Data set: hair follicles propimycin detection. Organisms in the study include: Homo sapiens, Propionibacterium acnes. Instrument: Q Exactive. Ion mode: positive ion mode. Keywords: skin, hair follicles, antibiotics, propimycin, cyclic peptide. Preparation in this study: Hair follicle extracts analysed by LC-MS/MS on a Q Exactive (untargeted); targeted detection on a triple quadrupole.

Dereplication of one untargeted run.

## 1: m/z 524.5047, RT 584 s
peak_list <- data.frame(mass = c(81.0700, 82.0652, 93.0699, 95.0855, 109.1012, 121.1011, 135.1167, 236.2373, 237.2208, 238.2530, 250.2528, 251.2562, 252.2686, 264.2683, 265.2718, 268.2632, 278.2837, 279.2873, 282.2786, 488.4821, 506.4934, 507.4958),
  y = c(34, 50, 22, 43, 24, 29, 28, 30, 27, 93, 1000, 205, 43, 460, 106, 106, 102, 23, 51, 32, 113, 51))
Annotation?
Fragments are those of a ceramide. Mass fits Cer 33:1;O2, C33H65NO3, as [M+H]+. Only the total of carbons and double bonds is known.
Annotated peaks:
- 506.4934 = C33H64NO2+ loss of H2O
- 282.2786 = C18H36NO+
- 278.2837 = C19H36N+
- 268.2632 = C17H34NO+
- 264.2683 = C18H34N+
- 252.2686 = C17H34N+
- 250.2528 = C17H32N+
- 238.2530 = C16H32N+
- 95.0855 = C7H11+
- 82.0652 = C5H8N+

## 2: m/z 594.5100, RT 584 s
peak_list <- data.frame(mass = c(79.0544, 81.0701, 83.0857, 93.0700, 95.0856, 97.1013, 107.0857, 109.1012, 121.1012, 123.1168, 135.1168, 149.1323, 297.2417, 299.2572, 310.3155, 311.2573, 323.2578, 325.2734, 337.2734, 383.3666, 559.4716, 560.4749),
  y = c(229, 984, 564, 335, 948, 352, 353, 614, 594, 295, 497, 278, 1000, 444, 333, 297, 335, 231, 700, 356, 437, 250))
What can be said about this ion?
Level 3: DG 33:3 | C36H64O5 | [M+NH4]+.
Annotated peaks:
- 559.4716 = C36H63O4+ loss of H2O + NH3
- 337.2734 = C21H37O3+
- 325.2734 = C20H37O3+
- 323.2578 = C20H35O3+
- 311.2573 = C19H35O3+
- 299.2572 = C18H35O3+
- 297.2417 = C18H33O3+
- 149.1323 = C11H17+
- 135.1168 = C10H15+
- 109.1012 = C8H13+
- 107.0857 = C8H11+
- 97.1013 = C7H13+
- 95.0856 = C7H11+
- 93.0700 = C7H9+
- 83.0857 = C6H11+
- 81.0701 = C6H9+
- 79.0544 = C6H7+

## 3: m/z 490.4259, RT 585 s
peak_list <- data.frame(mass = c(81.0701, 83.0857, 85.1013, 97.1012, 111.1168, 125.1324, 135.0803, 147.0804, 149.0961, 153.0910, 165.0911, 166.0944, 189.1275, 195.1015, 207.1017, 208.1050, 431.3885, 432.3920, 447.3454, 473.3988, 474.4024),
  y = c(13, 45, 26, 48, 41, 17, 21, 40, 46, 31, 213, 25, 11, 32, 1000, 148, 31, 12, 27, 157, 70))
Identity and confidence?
C31H52O3, seen as [M+NH4]+. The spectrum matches alpha-TOCHOPHERYL ACETATE, CC(=O)Oc1c(C)c(C)c2c(c1C)CCC(C)(CCCC(C)CCCC(C)CCCC(C)C)O2 (MSI level 2). Chain, branch and double-bond positions are not determined.
Annotated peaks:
- 431.3885 = C29H51O2+ loss of C2H5NO
- 207.1017 = C12H15O3+
- 195.1015 = C11H15O3+
- 189.1275 = C13H17O+
- 165.0911 = C10H13O2+
- 153.0910 = C9H13O2+
- 149.0961 = C10H13O+
- 147.0804 = C10H11O+
- 135.0803 = C9H11O+
- 125.1324 = C9H17+
- 111.1168 = C8H15+
- 97.1012 = C7H13+
- 85.1013 = C6H13+
- 83.0857 = C6H11+
- 81.0701 = C6H9+

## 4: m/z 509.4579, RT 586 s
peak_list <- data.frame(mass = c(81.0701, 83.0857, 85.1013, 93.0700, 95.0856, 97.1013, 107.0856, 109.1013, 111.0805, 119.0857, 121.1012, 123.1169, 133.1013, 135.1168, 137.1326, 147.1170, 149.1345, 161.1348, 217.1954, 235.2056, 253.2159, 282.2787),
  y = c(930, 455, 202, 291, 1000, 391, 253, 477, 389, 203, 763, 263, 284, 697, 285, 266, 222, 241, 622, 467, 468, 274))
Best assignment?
Tentative composition C32H61O4+.
Annotated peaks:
- 253.2159 = C16H29O2+
- 235.2056 = C16H27O+
- 217.1954 = C16H25+
- 147.1170 = C11H15+
- 137.1326 = C10H17+
- 135.1168 = C10H15+
- 133.1013 = C10H13+
- 119.0857 = C9H11+
- 111.0805 = C7H11O+
- 109.1013 = C8H13+
- 107.0856 = C8H11+
- 97.1013 = C7H13+
- 95.0856 = C7H11+
- 93.0700 = C7H9+
- 85.1013 = C6H13+
- 83.0857 = C6H11+
- 81.0701 = C6H9+

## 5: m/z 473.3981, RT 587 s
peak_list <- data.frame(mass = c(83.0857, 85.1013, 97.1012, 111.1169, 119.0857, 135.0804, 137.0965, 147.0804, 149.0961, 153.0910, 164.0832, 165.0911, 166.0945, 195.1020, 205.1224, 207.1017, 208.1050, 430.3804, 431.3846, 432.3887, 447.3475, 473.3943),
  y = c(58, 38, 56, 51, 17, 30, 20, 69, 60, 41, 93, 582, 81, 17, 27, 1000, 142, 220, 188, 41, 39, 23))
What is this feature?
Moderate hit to alpha-TOCHOPHERYL ACETATE, CC(=O)Oc1c(C)c(C)c2c(c1C)CCC(C)(CCCC(C)CCCC(C)CCCC(C)C)O2; C31H52O3 as [M+H]+. The formula is firmer than the structure. Chain isomers are possible. Possibly an in-source product of 3.
Annotated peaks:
- 473.3943 = C31H53O3+ (precursor)
- 207.1017 = C12H15O3+
- 165.0911 = C10H13O2+
- 153.0910 = C9H13O2+
- 149.0961 = C10H13O+
- 147.0804 = C10H11O+
- 137.0965 = C9H13O+
- 135.0804 = C9H11O+
- 119.0857 = C9H11+
- 111.1169 = C8H15+
- 97.1012 = C7H13+
- 85.1013 = C6H13+
- 83.0857 = C6H11+
